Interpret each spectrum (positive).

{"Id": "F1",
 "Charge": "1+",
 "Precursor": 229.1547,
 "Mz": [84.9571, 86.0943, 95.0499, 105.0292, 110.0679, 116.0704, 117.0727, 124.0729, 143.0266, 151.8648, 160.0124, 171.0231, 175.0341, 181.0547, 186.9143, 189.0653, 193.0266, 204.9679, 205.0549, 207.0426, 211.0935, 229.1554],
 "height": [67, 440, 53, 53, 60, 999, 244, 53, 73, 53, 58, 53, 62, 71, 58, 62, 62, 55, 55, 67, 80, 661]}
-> C11H21N2O3+; most likely C11H20N2O3 as [M+H]+. No structure assigned. Class: Carboxylic acids and derivatives. (p = 0.90). Elutes at 0.8 min.
Possible structures for C11H20N2O3 [M+H]+ (probability): H-Ile-Pro-OH, CCC(C)C(N)C(=O)N1CCCC1C(=O)O, p=0.12; Leucylproline, CC(C)CC(N)C(=O)N1CCCC1C(=O)O, p=0.09; something else, p=0.79
Peaks: 95.0499 = C6H7O+; 105.0292 = C2H5N2O3+; 116.0704 = C5H10NO2+; 229.1554 = C11H21N2O3+ (precursor)

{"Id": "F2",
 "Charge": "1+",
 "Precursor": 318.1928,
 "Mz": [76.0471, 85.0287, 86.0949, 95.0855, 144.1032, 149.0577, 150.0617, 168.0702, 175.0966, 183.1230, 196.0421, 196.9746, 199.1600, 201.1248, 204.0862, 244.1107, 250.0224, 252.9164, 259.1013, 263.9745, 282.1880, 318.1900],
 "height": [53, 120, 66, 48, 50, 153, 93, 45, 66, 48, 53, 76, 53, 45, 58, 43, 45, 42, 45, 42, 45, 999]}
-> [M+H]+ of CAR 8:1;O2, C15H27NO6 (rule-based lipid annotation). Elutes at 2.1 min.
Peaks: 85.0287 = C4H5O2+; 95.0855 = C7H11+; 144.1032 = C7H14NO2+; 175.0966 = C8H15O4+; 204.0862 = C8H14NO5+; 318.1900 = C15H28NO6+ (precursor)

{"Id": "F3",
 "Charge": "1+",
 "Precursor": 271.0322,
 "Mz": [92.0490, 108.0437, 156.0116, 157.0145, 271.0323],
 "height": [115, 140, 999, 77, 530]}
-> [M+H]+ of sulfamethizole (C9H10N4O2S2); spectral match. Cc1nnc(NS(=O)(=O)c2ccc(N)cc2)s1. Belongs to Benzene and substituted derivatives. Elutes at 2.2 min.
Peaks: 92.0490 = C6H6N+ (*c1ccc(N)cc1); 108.0437 = C6H6NO+; 156.0116 = C6H6NO2S+ (*S(=O)(=O)c1ccc(N)cc1); 271.0323 = C9H11N4O2S2+ (precursor)

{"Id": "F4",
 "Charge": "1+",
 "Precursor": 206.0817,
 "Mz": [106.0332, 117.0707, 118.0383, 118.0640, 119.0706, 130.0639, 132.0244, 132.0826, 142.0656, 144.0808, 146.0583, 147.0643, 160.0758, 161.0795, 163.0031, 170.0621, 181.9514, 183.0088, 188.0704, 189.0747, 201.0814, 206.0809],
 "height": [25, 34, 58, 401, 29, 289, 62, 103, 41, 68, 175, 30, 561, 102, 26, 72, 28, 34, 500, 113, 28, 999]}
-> C11H11NO3, seen as [M+H]+. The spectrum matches Indolelactic acid, O=C(O)C(O)Cc1c[nH]c2ccccc12 (MSI level 2). Class: Organoheterocyclic compounds / Indoles and derivatives. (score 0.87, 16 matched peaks). Elutes at 2.5 min.
Peaks: 117.0707 = C9H9+; 118.0640 = C8H8N+ (*c1c[nH]c2ccccc12); 142.0656 = C10H8N+; 144.0808 = C10H10N+; 160.0758 = C10H10NO+; 188.0704 = C11H10NO2+; 206.0809 = C11H12NO3+ (precursor)

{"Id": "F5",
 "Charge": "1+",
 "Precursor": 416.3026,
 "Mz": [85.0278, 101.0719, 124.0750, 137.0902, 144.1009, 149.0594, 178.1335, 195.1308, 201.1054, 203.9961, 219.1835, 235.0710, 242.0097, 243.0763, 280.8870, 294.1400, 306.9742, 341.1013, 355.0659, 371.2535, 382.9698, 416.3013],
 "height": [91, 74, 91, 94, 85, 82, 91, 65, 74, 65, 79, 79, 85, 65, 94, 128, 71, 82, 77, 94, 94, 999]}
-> [M+H]+ of CAR 15:1;O2, C22H41NO6 (rule-based lipid annotation). Only the carbons, unsaturation and extra oxygens of the chain are known. Elutes at 3.4 min.
Peaks: 85.0278 = C4H5O2+; 124.0750 = C7H10NO+; 144.1009 = C7H14NO2+; 149.0594 = C9H9O2+; 416.3013 = C22H42NO6+ (precursor)

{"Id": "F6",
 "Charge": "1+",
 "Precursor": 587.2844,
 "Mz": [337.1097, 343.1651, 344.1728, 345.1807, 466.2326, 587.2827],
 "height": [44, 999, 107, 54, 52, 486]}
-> C33H39N4O6+; most likely C33H38N4O6 as [M+H]+. No structure assigned. Class: Tetrapyrroles and derivatives. (p = 0.93). Elutes at 3.6 min.
Possible structures for C33H38N4O6 [M+H]+ (probability): C=CC1=C(C)C(Cc2[nH]c(C=C3N=C(CC4NC(=O)C(C)=C4C=C)C(C)=C3CCC(=O)O)c(CCC(=O)O)c2C)NC1=O (in silico), p=0.13; something else, p=0.87
Peaks: 343.1651 = C19H23N2O4+; 345.1807 = C19H25N2O4+; 466.2326 = C26H32N3O5+; 587.2827 = C33H39N4O6+ (precursor)

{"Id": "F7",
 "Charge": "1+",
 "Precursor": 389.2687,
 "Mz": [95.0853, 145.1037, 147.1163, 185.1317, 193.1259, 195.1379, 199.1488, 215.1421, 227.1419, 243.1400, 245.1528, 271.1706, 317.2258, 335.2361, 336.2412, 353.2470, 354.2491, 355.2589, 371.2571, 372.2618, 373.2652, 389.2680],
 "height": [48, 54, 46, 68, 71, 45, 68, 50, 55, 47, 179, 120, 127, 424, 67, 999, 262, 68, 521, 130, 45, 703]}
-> The ion is C24H37O4+. Class: Steroids and steroid derivatives. (p = 1.00). Elutes at 4.2 min.
Peaks: 95.0853 = C7H11+; 147.1163 = C11H15+; 185.1317 = C14H17+; 195.1379 = C12H19O2+; 199.1488 = C15H19+; 215.1421 = C15H19O+; 227.1419 = C16H19O+; 243.1400 = C16H19O2+; 245.1528 = C16H21O2+; 271.1706 = C18H23O2+; 317.2258 = C24H29+; 335.2361 = C24H31O+; 353.2470 = C24H33O2+; 371.2571 = C24H35O3+; 389.2680 = C24H37O4+ (precursor)

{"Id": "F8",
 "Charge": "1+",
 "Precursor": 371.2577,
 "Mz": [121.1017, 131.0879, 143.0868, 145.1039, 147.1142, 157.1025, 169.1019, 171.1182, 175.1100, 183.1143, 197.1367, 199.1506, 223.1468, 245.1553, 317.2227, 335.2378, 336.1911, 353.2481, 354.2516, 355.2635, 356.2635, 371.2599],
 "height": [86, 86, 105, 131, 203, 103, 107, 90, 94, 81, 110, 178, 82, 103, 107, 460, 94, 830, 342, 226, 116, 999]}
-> The ion is C24H35O3+. (p = 1.00). Elutes at 4.2 min.
Peaks: 121.1017 = C9H13+; 143.0868 = C11H11+; 157.1025 = C12H13+; 169.1019 = C13H13+; 171.1182 = C13H15+; 223.1468 = C17H19+; 245.1553 = C16H21O2+; 335.2378 = C24H31O+; 353.2481 = C24H33O2+; 371.2599 = C24H35O3+ (precursor)

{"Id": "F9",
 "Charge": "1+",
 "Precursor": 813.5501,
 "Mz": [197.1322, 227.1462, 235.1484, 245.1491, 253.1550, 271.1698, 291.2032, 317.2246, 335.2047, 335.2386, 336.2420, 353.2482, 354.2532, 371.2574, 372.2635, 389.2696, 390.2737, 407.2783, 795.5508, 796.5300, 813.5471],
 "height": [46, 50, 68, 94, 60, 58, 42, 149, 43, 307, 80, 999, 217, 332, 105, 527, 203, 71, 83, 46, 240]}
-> The ion is C48H77O10+. Class: Steroids and steroid derivatives. (p = 1.00). Elutes at 4.2 min.
Peaks: 197.1322 = C15H17+; 235.1484 = C18H19+; 271.1698 = C18H23O2+; 317.2246 = C24H29+; 335.2047 = C16H31O7+; 335.2386 = C24H31O+; 353.2482 = C24H33O2+; 371.2574 = C24H35O3+; 389.2696 = C24H37O4+; 407.2783 = C24H39O5+; 813.5471 = C48H77O10+ (precursor)

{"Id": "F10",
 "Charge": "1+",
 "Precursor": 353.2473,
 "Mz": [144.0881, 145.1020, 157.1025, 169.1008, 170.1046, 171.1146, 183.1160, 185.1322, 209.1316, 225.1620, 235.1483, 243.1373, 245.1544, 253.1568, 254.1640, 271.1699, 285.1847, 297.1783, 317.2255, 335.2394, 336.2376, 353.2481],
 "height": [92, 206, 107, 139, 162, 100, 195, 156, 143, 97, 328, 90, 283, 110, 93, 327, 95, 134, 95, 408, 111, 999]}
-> The ion is C24H33O2+. Class: Steroids and steroid derivatives. Possibly formed in the source. (p = 1.00). Elutes at 4.2 min.
Peaks: 145.1020 = C11H13+; 157.1025 = C12H13+; 169.1008 = C13H13+; 183.1160 = C14H15+; 185.1322 = C14H17+; 209.1316 = C16H17+; 235.1483 = C18H19+; 243.1373 = C16H19O2+; 245.1544 = C16H21O2+; 253.1568 = C18H21O+; 271.1699 = C18H23O2+; 285.1847 = C19H25O2+; 317.2255 = C24H29+; 335.2394 = C24H31O+; 353.2481 = C24H33O2+ (precursor)

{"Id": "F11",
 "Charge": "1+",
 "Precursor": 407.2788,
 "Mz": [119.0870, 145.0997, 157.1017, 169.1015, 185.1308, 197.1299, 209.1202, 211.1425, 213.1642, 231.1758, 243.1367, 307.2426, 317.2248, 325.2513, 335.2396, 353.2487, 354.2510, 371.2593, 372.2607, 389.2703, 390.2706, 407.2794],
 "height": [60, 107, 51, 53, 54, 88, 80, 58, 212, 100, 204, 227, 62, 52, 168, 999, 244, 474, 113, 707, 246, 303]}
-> Formula C24H38O5, ion [M+H]+. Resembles 3-alpha-7-beta-12-keto (CC(CCC(=O)O)C1CCC2C3C(O)CC4CC(O)CCC4(C)C3CC(=O)C12C) but not peak for peak; possibly an isomer. Elutes at 4.2 min.
Peaks: 157.1017 = C12H13+; 169.1015 = C13H13+; 213.1642 = C16H21+; 231.1758 = C16H23O+; 307.2426 = C23H31+; 317.2248 = C24H29+; 325.2513 = C23H33O+; 335.2396 = C24H31O+; 353.2487 = C24H33O2+; 371.2593 = C24H35O3+; 389.2703 = C24H37O4+; 407.2794 = C24H39O5+ (precursor)

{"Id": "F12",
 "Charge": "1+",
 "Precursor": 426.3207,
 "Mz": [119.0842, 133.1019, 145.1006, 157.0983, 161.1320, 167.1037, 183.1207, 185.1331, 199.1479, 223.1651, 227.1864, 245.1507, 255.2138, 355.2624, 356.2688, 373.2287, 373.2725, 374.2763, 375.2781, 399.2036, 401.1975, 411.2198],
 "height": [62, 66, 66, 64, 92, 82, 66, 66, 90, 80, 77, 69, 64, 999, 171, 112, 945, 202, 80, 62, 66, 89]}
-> C24H40O5, [M+NH4]+: cholic acid or an isomer (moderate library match). CC(CCC(=O)O)C1CCC2C3C(O)CC4CC(O)CCC4(C)C3CC(O)C12C. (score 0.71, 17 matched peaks). Elutes at 4.5 min.
Peaks: 133.1019 = C10H13+; 145.1006 = C11H13+; 161.1320 = C12H17+; 185.1331 = C14H17+; 199.1479 = C15H19+; 355.2624 = C24H35O2+; 373.2725 = C24H37O3+

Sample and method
Source: Homo sapiens
Acquired on: impact
Study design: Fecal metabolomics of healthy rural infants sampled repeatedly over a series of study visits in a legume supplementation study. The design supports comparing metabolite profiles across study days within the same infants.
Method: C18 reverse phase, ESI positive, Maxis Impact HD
Extract: ethanol-water (9:1)
Clinical group: healthy
Time: day 2
Material: feces
Study: Malawi Legume Study
Tags: Stool, metabolomics
